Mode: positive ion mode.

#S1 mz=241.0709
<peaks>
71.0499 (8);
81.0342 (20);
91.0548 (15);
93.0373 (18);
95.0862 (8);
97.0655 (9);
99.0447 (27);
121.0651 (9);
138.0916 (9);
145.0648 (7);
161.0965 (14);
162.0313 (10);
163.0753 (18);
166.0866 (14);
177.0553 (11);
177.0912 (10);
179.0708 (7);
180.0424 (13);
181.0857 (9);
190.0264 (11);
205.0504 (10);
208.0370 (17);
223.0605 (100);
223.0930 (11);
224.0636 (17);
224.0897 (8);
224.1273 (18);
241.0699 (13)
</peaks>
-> C11H13O6+; most likely C11H12O6 as [M+H]+. No structure assigned. RT = 474 s.
Peak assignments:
241.0699: C11H13O6+ (precursor)
223.0605: C11H11O5+ (loss of H2O)
208.0370: C10H8O5+•
205.0504: C11H9O4+ (loss of 2 H2O)
190.0264: C10H6O4+•
180.0424: C9H8O4+•
179.0708: C10H11O3+ (loss of CH2O3)
177.0553: C10H9O3+ (loss of CH2O2 + H2O)
163.0753: C10H11O2+ (loss of CH2O4)
162.0313: C9H6O3+•
145.0648: C10H9O+ (loss of CH4O5)
121.0651: C8H9O+
99.0447: C5H7O2+
97.0655: C6H9O+
95.0862: C7H11+
91.0548: C7H7+
81.0342: C5H5O+
71.0499: C4H7O+

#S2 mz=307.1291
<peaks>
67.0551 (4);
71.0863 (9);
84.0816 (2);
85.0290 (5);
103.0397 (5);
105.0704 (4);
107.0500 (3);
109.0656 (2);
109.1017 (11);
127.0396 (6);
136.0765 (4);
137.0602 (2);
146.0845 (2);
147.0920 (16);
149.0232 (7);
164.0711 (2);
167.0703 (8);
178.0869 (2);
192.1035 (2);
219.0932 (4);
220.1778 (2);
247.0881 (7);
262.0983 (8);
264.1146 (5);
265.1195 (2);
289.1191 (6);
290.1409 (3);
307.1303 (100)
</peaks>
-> Ion formula probably C15H19N2O5+. RT = 475 s.
Peak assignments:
307.1303: C15H19N2O5+ (precursor)
289.1191: C15H17N2O4+ (loss of H2O)
192.1035: C11H14NO2+
178.0869: C10H12NO2+
167.0703: C9H11O3+
164.0711: C9H10NO2+
149.0232: C8H5O3+
147.0920: C9H11N2+
146.0845: C9H10N2+•
137.0602: C8H9O2+
136.0765: C8H10NO+
127.0396: C6H7O3+
109.1017: C8H13+
109.0656: C7H9O+
107.0500: C7H7O+
105.0704: C8H9+
103.0397: C4H7O3+
85.0290: C4H5O2+
84.0816: C5H10N+
71.0863: C5H11+
67.0551: C5H7+

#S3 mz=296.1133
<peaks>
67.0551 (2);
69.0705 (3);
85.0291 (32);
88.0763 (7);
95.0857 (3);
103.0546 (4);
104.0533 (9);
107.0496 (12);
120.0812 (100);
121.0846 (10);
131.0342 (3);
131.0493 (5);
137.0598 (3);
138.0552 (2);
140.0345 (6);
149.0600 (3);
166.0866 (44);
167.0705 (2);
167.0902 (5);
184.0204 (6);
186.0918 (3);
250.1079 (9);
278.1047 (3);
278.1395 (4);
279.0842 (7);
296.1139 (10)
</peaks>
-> C14H18NO6+; most likely C14H17NO6 as [M+H]+. No structure assigned. Class: Carboxylic acids and derivatives. RT = 475 s.
Peak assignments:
296.1139: C14H18NO6+ (precursor)
250.1079: C13H16NO4+ (loss of CH2O2)
166.0866: C9H12NO2+
140.0345: C6H6NO3+
131.0493: C9H7O+
120.0812: C8H10N+
107.0496: C7H7O+
103.0546: C8H7+
88.0763: C4H10NO+
85.0291: C4H5O2+

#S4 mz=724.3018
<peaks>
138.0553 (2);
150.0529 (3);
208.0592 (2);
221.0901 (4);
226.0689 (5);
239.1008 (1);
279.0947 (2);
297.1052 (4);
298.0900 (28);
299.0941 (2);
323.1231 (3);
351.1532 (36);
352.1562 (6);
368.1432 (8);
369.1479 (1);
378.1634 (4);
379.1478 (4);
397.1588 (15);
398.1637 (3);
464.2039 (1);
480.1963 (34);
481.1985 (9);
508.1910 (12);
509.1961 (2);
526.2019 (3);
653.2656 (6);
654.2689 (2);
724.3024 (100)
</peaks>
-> Unassigned. RT = 475 s

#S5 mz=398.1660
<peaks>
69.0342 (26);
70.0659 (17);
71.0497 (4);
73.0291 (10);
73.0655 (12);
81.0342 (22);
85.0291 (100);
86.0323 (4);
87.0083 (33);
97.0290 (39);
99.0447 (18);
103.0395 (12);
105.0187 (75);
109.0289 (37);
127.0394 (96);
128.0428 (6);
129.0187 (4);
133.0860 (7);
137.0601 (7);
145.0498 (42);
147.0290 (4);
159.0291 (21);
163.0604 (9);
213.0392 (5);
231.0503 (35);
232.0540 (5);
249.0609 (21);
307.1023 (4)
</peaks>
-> C15H28NO11+; most likely C15H24O11 as [M+NH4]+. No structure assigned. RT = 476 s.
Peak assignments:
249.0609: C9H13O8+
163.0604: C6H11O5+
159.0291: C6H7O5+
145.0498: C6H9O4+
137.0601: C8H9O2+
133.0860: C6H13O3+
129.0187: C5H5O4+
127.0394: C6H7O3+
109.0289: C6H5O2+
105.0187: C3H5O4+
103.0395: C4H7O3+
99.0447: C5H7O2+
97.0290: C5H5O2+
87.0083: C3H3O3+
85.0291: C4H5O2+
81.0342: C5H5O+
73.0655: C4H9O+
73.0291: C3H5O2+
71.0497: C4H7O+
69.0342: C4H5O+

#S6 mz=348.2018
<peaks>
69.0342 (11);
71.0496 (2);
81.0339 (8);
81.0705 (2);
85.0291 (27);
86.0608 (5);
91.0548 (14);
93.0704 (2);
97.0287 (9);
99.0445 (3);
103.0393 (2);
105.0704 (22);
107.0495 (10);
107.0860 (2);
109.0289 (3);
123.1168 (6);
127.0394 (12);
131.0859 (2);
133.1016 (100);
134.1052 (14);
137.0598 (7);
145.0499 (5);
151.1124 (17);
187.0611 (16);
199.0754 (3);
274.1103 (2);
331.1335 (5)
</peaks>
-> C16H30NO7+; most likely C16H26O7 as [M+NH4]+. No structure assigned. Class: Prenol lipids. RT = 477 s.
Peak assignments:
187.0611: C8H11O5+
151.1124: C10H15O+
145.0499: C6H9O4+
137.0598: C8H9O2+
133.1016: C10H13+
127.0394: C6H7O3+
123.1168: C9H15+
107.0495: C7H7O+
105.0704: C8H9+
97.0287: C5H5O2+
91.0548: C7H7+
85.0291: C4H5O2+
81.0339: C5H5O+
69.0342: C4H5O+

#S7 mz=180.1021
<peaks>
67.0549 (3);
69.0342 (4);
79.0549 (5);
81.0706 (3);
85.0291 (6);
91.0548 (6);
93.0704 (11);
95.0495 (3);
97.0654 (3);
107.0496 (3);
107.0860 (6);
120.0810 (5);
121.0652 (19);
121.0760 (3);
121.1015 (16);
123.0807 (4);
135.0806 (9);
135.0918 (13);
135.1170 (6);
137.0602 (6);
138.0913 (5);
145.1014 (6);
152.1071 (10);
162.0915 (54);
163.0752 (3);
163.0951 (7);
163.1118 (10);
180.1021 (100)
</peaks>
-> Composition C10H14NO2+; not identified further. RT = 477 s.
Peak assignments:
180.1021: C10H14NO2+ (precursor)
163.0752: C10H11O2+ (loss of NH3)
162.0915: C10H12NO+ (loss of H2O)
152.1071: C9H14NO+ (loss of CO)
138.0913: C8H12NO+ (loss of C2H2O)
137.0602: C8H9O2+ (loss of C2H5N)
135.0806: C9H11O+ (loss of CH3NO)
123.0807: C8H11O+ (loss of C2H3NO)
121.1015: C9H13+ (loss of CHNO2)
121.0652: C8H9O+ (loss of C2H5NO)
120.0810: C8H10N+ (loss of C2H4O2)
107.0860: C8H11+ (loss of C2H3NO2)
107.0496: C7H7O+ (loss of C3H7NO)
97.0654: C6H9O+ (loss of C4H5NO)
95.0495: C6H7O+ (loss of C4H7NO)
93.0704: C7H9+ (loss of C3H5NO2)
91.0548: C7H7+ (loss of C3H7NO2)
85.0291: C4H5O2+ (loss of C6H9N)
81.0706: C6H9+ (loss of C4H5NO2)
79.0549: C6H7+
69.0342: C4H5O+
67.0549: C5H7+

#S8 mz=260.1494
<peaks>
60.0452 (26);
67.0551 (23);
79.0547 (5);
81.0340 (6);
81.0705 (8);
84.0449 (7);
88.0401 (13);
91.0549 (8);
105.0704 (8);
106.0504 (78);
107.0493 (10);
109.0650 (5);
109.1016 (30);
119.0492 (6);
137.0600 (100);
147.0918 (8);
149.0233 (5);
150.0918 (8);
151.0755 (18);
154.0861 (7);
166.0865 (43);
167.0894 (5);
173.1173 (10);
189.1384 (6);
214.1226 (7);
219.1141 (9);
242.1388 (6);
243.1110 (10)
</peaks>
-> C12H22NO5+; most likely C12H21NO5 as [M+H]+. No structure assigned. RT = 477 s.
Peak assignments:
242.1388: C12H20NO4+ (loss of H2O)
173.1173: C9H17O3+ (loss of C3H5NO2)
166.0865: C9H12NO2+ (loss of C3H10O3)
154.0861: C8H12NO2+
151.0755: C9H11O2+
150.0918: C9H12NO+
137.0600: C8H9O2+
119.0492: C8H7O+
109.1016: C8H13+
109.0650: C7H9O+
107.0493: C7H7O+
106.0504: C3H8NO3+
105.0704: C8H9+
91.0549: C7H7+
88.0401: C3H6NO2+
84.0449: C4H6NO+
81.0705: C6H9+
81.0340: C5H5O+
79.0547: C6H7+
67.0551: C5H7+
60.0452: C2H6NO+

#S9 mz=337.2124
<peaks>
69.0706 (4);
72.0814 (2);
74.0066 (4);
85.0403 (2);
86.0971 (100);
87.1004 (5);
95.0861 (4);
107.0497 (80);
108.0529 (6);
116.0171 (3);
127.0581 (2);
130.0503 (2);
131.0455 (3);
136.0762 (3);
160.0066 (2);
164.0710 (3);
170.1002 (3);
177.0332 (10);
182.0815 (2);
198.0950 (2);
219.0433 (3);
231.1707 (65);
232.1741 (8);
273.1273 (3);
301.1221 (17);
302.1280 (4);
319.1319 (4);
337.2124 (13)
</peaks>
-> C18H29N2O4+; most likely C18H28N2O4 as [M+H]+. No structure assigned. RT = 480 s.
Peak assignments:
337.2124: C18H29N2O4+ (precursor)
231.1707: C11H23N2O3+
107.0497: C7H7O+
95.0861: C7H11+
86.0971: C5H12N+
69.0706: C5H9+

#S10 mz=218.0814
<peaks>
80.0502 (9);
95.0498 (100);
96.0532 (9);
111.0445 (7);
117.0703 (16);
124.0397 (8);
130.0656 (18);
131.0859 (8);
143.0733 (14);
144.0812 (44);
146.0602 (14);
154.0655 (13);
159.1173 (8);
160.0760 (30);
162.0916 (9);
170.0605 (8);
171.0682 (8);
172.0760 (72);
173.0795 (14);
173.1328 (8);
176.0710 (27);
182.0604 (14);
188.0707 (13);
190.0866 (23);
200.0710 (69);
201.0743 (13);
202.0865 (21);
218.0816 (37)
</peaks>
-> Composition C12H12NO3+; not identified further. RT = 480 s.
Peak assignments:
218.0816: C12H12NO3+ (precursor)
200.0710: C12H10NO2+ (loss of H2O)
190.0866: C11H12NO2+ (loss of CO)
188.0707: C11H10NO2+ (loss of CH2O)
182.0604: C12H8NO+ (loss of 2 H2O)
176.0710: C10H10NO2+ (loss of C2H2O)
172.0760: C11H10NO+ (loss of CH2O2)
170.0605: C11H8NO+ (loss of CH4O2)
162.0916: C10H12NO+ (loss of C2O2)
160.0760: C10H10NO+ (loss of C2H2O2)
154.0655: C11H8N+ (loss of CH2O2 + H2O)
146.0602: C9H8NO+ (loss of C3H4O2)
144.0812: C10H10N+ (loss of C2H2O3)
143.0733: C10H9N+•
131.0859: C10H11+ (loss of C2HNO3)
130.0656: C9H8N+ (loss of C3H4O3)
124.0397: C6H6NO2+ (loss of C6H6O)
117.0703: C9H9+
111.0445: C6H7O2+
95.0498: C6H7O+
80.0502: C5H6N+

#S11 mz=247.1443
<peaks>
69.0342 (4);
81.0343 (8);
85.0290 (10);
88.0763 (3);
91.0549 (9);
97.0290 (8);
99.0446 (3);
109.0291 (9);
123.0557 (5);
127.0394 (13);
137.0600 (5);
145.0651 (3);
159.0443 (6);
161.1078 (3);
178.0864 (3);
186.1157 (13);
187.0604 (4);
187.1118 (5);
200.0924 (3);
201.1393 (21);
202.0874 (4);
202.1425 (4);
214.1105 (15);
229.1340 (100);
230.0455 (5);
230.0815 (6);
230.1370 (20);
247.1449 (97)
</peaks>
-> Composition C14H19N2O2+; not identified further. RT = 480 s.
Peak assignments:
247.1449: C14H19N2O2+ (precursor)
229.1340: C14H17N2O+ (loss of H2O)
214.1105: C13H14N2O+•
201.1393: C13H17N2+ (loss of CH2O2)
187.1118: C13H15O+ (loss of CH4N2O)
186.1157: C12H14N2+•
159.0443: C10H7O2+ (loss of C4H12N2)
137.0600: C8H9O2+
123.0557: C6H7N2O+
109.0291: C6H5O2+
97.0290: C5H5O2+
91.0549: C7H7+
85.0290: C4H5O2+
81.0343: C5H5O+

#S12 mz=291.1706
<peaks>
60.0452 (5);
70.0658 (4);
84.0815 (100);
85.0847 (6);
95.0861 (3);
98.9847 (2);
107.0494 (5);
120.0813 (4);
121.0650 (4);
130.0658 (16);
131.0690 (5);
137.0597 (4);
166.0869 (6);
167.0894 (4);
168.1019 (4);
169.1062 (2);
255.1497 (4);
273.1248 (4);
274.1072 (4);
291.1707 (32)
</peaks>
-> Composition C16H23N2O3+; not identified further. RT = 481 s.
Peak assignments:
291.1707: C16H23N2O3+ (precursor)
166.0869: C9H12NO2+
137.0597: C8H9O2+
130.0658: C9H8N+
121.0650: C8H9O+
107.0494: C7H7O+
84.0815: C5H10N+
60.0452: C2H6NO+

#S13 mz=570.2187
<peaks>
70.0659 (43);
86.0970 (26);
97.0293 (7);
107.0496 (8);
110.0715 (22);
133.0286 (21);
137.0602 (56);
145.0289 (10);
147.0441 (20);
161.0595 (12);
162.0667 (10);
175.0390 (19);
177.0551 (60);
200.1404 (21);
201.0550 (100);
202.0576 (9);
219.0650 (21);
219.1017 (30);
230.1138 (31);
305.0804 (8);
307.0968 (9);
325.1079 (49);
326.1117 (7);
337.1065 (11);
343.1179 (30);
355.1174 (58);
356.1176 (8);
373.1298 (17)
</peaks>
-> Composition C26H36NO13+; not identified further. RT = 481 s.
Peak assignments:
373.1298: C20H21O7+
307.0968: C19H15O4+
219.1017: C13H15O3+
201.0550: C12H9O3+
177.0551: C10H9O3+
175.0390: C10H7O3+
161.0595: C10H9O2+
147.0441: C9H7O2+
145.0289: C9H5O2+
137.0602: C8H9O2+
133.0286: C8H5O2+
107.0496: C7H7O+
97.0293: C5H5O2+

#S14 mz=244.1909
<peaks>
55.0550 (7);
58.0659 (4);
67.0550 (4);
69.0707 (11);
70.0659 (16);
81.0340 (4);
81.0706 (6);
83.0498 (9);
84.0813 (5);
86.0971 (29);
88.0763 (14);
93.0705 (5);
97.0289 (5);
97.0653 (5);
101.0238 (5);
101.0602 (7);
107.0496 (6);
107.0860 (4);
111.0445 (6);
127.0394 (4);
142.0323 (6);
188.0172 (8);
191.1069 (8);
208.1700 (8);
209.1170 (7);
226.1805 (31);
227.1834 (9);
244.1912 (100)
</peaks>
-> Composition C13H26NO3+; not identified further. RT = 482 s.
Peak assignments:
244.1912: C13H26NO3+ (precursor)
226.1805: C13H24NO2+ (loss of H2O)
208.1700: C13H22NO+ (loss of 2 H2O)
127.0394: C6H7O3+
111.0445: C6H7O2+
107.0860: C8H11+
107.0496: C7H7O+
101.0602: C5H9O2+
101.0238: C4H5O3+
97.0653: C6H9O+
97.0289: C5H5O2+
93.0705: C7H9+
83.0498: C5H7O+
81.0706: C6H9+
81.0340: C5H5O+
69.0707: C5H9+
67.0550: C5H7+
55.0550: C4H7+

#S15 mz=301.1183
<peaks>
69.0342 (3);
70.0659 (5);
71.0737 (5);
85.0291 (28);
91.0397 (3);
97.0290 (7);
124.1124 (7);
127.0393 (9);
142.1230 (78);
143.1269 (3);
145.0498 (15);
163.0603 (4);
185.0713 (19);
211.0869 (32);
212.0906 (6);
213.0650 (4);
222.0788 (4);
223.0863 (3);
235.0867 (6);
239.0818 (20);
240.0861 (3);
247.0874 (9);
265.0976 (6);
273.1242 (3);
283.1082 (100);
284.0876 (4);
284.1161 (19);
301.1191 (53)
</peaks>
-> Composition C16H17N2O4+; not identified further. Class: Harmala alkaloids. RT = 482 s.
Peak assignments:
301.1191: C16H17N2O4+ (precursor)
284.1161: C16H16N2O3+•
283.1082: C16H15N2O3+ (loss of H2O)
265.0976: C16H13N2O2+ (loss of 2 H2O)
247.0874: C16H11N2O+ (loss of 3 H2O)
239.0818: C14H11N2O2+ (loss of C2H6O2)
235.0867: C15H11N2O+ (loss of CH6O3)
211.0869: C13H11N2O+ (loss of C3H6O3)
185.0713: C11H9N2O+
145.0498: C6H9O4+
127.0393: C6H7O3+
97.0290: C5H5O2+
85.0291: C4H5O2+
70.0659: C4H8N+

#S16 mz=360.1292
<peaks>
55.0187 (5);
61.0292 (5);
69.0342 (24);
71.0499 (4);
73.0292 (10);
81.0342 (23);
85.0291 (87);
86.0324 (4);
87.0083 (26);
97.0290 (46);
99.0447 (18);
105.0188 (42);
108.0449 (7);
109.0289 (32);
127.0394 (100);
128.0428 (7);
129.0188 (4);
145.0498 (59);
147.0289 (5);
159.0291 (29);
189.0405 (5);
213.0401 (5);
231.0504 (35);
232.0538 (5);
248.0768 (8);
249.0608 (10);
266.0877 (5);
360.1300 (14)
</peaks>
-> Composition C15H22NO9+; not identified further. RT = 482 s.
Peak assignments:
360.1300: C15H22NO9+ (precursor)
266.0877: C9H16NO8+ (loss of C6H6O)
249.0608: C9H13O8+
248.0768: C9H14NO7+
231.0504: C9H11O7+
213.0401: C9H9O6+
189.0405: C7H9O6+
159.0291: C6H7O5+
147.0289: C5H7O5+
145.0498: C6H9O4+
129.0188: C5H5O4+
127.0394: C6H7O3+
109.0289: C6H5O2+
105.0188: C3H5O4+
99.0447: C5H7O2+
97.0290: C5H5O2+
87.0083: C3H3O3+
85.0291: C4H5O2+
81.0342: C5H5O+
73.0292: C3H5O2+
69.0342: C4H5O+
61.0292: C2H5O2+
55.0187: C3H3O+

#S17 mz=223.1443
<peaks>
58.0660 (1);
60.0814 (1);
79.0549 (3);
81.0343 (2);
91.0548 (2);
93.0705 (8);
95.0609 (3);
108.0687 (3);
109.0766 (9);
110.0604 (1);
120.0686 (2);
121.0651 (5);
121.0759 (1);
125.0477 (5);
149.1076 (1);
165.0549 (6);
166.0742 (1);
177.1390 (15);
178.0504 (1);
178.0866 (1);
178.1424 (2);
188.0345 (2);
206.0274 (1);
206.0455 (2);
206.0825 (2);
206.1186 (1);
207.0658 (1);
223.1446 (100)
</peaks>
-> Composition C12H19N2O2+; not identified further. RT = 483 s.
Peak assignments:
223.1446: C12H19N2O2+ (precursor)
206.1186: C12H16NO2+ (loss of NH3)
178.0866: C10H12NO2+ (loss of C2H7N)
177.1390: C11H17N2+ (loss of CH2O2)
149.1076: C9H13N2+ (loss of C3H6O2)
125.0477: C6H7NO2+•
121.0759: C7H9N2+
121.0651: C8H9O+
120.0686: C7H8N2+•
110.0604: C6H8NO+
109.0766: C6H9N2+
108.0687: C6H8N2+•
95.0609: C5H7N2+
93.0705: C7H9+
91.0548: C7H7+
81.0343: C5H5O+
79.0549: C6H7+
60.0814: C3H10N+
58.0660: C3H8N+

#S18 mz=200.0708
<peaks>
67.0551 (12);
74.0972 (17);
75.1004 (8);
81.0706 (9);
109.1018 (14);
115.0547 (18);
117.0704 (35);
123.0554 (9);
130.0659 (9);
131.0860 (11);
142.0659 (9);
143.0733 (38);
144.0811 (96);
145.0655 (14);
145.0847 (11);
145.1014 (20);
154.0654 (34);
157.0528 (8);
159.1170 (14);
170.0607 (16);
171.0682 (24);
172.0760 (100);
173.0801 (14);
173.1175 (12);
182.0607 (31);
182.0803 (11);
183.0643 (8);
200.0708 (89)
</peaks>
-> Composition C12H10NO2+; not identified further. RT = 483 s.
Peak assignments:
200.0708: C12H10NO2+ (precursor)
182.0607: C12H8NO+ (loss of H2O)
172.0760: C11H10NO+ (loss of CO)
171.0682: C11H9NO+•
170.0607: C11H8NO+ (loss of CH2O)
154.0654: C11H8N+ (loss of CH2O2)
145.0655: C10H9O+ (loss of C2HNO)
144.0811: C10H10N+ (loss of C2O2)
143.0733: C10H9N+•
142.0659: C10H8N+ (loss of C2H2O2)
130.0659: C9H8N+ (loss of C3H2O2)
117.0704: C9H9+ (loss of C3HNO2)
115.0547: C9H7+ (loss of C3H3NO2)

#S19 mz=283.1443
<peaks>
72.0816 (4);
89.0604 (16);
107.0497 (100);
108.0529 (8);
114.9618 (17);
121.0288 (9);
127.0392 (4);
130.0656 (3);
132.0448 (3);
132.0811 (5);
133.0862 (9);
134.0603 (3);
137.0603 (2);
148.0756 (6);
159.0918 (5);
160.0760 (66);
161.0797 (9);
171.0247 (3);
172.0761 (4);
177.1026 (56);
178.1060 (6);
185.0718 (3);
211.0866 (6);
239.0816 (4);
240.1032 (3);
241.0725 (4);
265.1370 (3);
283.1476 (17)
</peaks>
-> C17H19N2O2+; most likely C17H18N2O2 as [M+H]+. No structure assigned. RT = 483 s.
Peak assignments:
283.1476: C17H19N2O2+ (precursor)
239.0816: C14H11N2O2+ (loss of C3H8)
211.0866: C13H11N2O+ (loss of C4H8O)
177.1026: C10H13N2O+
160.0760: C10H10NO+
159.0918: C10H11N2+
148.0756: C9H10NO+
132.0811: C9H10N+
121.0288: C7H5O2+
107.0497: C7H7O+
72.0816: C4H10N+
Chance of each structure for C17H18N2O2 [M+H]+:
Oc1ccc(CNCCc2c[nH]c3ccc(O)cc23)cc1 (in silico) 14%
other 86%

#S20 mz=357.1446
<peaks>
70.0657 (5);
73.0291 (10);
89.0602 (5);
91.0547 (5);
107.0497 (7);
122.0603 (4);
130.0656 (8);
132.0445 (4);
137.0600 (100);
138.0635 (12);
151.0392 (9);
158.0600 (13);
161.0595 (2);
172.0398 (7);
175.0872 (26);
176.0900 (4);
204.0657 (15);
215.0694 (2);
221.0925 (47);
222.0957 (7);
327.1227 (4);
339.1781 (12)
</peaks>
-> C19H21N2O5+; most likely C19H20N2O5 as [M+H]+. No structure assigned. RT = 483 s.
Peak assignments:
221.0925: C11H13N2O3+
204.0657: C11H10NO3+
175.0872: C10H11N2O+
172.0398: C10H6NO2+
158.0600: C10H8NO+
151.0392: C8H7O3+
137.0600: C8H9O2+
132.0445: C8H6NO+
130.0656: C9H8N+
122.0603: C7H8NO+
107.0497: C7H7O+
91.0547: C7H7+
73.0291: C3H5O2+
70.0657: C4H8N+

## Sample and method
Species: Cyrtopodium glutiniferum
Mass spectrometer: Q Exactive Plus
Study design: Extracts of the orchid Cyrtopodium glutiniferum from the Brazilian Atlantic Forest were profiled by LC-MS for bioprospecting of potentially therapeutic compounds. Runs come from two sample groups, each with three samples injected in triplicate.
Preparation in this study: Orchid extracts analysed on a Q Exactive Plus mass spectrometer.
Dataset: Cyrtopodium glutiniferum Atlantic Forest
